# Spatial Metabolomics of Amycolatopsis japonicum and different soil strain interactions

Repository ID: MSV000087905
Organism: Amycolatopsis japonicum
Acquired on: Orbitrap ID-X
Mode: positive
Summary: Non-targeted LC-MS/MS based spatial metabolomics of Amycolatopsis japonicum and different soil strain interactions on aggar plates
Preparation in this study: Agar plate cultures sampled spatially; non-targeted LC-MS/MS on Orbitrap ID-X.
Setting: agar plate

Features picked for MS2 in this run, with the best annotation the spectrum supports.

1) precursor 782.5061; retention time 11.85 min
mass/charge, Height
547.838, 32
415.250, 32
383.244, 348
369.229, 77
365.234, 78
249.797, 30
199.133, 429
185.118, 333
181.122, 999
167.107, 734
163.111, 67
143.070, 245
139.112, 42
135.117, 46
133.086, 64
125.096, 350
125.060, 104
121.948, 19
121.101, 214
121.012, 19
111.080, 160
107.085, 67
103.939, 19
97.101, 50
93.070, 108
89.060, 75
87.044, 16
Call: Putatively Dinactin (C42H68O12, [M+NH4]+): CCC1CC2CCC(O2)C(C)C(=O)OC(C)CC2CCC(O2)C(C)C(=O)OC(CC)CC2CCC(O2)C(C)C(=O)OC(C)CC2CCC(O2)C(C)C(=O)O1.
Peak assignments: m/z 93.070 C7H9+ | m/z 111.080 C7H11O+ | m/z 121.101 C9H13+ | m/z 125.096 C8H13O+ | m/z 143.070 C7H11O3+ | m/z 163.111 C11H15O+ | m/z 167.107 C10H15O2+ | m/z 181.122 C11H17O2+ | m/z 185.118 C10H17O3+ | m/z 199.133 C11H19O3+ | m/z 383.244 C21H35O6+

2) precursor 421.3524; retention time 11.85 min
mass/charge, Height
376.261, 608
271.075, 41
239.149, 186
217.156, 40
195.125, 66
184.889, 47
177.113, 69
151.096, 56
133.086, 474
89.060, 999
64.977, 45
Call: C23H49O6+; most likely C23H48O6 as [M+H]+. No structure assigned.
Possible structures for C23H48O6 [M+H]+ (probability): 2-[2-[2-[2-(2-tridecoxyethoxy)ethoxy]ethoxy]ethoxy]ethanol, CCCCCCCCCCCCCOCCOCCOCCOCCOCCO, p=16% | CCCCCCCCCCCC(C)OCCOCCOCCOCCOCCO (in silico), p=8% | not listed, p=76%
Peak assignments: m/z 151.096 C6H15O4+ | m/z 239.149 C10H23O6+

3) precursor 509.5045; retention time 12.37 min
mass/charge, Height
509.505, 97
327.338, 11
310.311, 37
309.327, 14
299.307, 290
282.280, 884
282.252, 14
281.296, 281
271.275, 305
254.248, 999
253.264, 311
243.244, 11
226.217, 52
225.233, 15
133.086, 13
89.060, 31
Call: C32H65N2O2+; most likely C32H64N2O2 as [M+H]+. No structure assigned.
Possible structures for C32H64N2O2 [M+H]+ (probability): N-[2-(tetradecanoylamino)ethyl]hexadecanamide, CCCCCCCCCCCCCCCC(=O)NCCNC(=O)CCCCCCCCCCCCC, p=50% | not listed, p=50%
Peak assignments: m/z 226.217 C14H28NO+ | m/z 253.264 C16H33N2+ | m/z 254.248 C16H32NO+ | m/z 271.275 C16H35N2O+ | m/z 281.296 C18H37N2+ | m/z 299.307 C18H39N2O+ | m/z 509.505 C32H65N2O2+ precursor

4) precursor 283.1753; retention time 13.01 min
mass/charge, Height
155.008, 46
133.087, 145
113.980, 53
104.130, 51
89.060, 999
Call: Ion formula C12H27O7+; adduct and structure open. Class: Organooxygen compounds. May be an in-source fragment.
Peak assignments: m/z 89.060 C4H9O2+

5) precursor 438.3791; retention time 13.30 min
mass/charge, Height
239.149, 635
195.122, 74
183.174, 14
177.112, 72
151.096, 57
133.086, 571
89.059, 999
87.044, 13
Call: C23H52NO6+; most likely C23H48O6 as [M+NH4]+. No structure assigned. Class: Organooxygen compounds.
Possible structures for C23H48O6 [M+NH4]+ (probability): 2-[2-[2-[2-(2-tridecoxyethoxy)ethoxy]ethoxy]ethoxy]ethanol, CCCCCCCCCCCCCOCCOCCOCCOCCOCCO, p=13% | CCCCCCCCCCCC(C)OCCOCCOCCOCCOCCO (in silico), p=8% | CCCCCCCC(CCCCC)OCCOCCOCCOCCOCCO, p=3% | not listed, p=76%
Peak assignments: m/z 151.096 C6H15O4+ | m/z 195.122 C8H19O5+ | m/z 239.149 C10H23O6+

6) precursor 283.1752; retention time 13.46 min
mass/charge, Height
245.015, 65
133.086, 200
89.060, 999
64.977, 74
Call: Ion formula C12H27O7+; adduct and structure open. May be an in-source fragment.
Peak assignments: m/z 89.060 C4H9O2+ | m/z 133.086 C6H13O3+
